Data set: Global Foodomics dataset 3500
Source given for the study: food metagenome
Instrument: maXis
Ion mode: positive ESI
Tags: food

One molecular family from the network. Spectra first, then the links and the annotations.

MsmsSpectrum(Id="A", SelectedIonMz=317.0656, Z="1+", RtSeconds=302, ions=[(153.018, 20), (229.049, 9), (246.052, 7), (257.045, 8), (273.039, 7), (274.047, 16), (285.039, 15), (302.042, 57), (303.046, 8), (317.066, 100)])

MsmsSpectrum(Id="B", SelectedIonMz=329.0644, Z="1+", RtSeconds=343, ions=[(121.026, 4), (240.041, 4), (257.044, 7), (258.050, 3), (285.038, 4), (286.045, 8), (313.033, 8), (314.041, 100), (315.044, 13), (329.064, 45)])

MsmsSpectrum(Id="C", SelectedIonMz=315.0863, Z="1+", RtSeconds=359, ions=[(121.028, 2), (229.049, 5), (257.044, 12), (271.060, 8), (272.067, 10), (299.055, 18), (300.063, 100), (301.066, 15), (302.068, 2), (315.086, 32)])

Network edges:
C to B: +13.978, +O -H2
C to A: +1.979, +O -CH2

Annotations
C: Main product ions: 299.055 C16H11O6+, 271.060 C15H11O5+, 257.044 C14H9O5+, 229.049 C13H9O4+. Level 2: Jaranol | C17H14O6 | [M+H]+ | COc1cc(O)c2c(=O)c(OC)c(-c3ccc(O)cc3)oc2c1. Class: Phenylpropanoids and polyketides / Flavonoids.
B: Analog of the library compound (COc1cc(O)c2c(O)c3c(c(O)c2c1)C(=O)C(C)=CC3=O); mass difference +27.9949, +CO. Formula C17H12O7, [M+H]+. The link is tentative.
A: The ion is C16H13O7+. Class: Flavonoids.
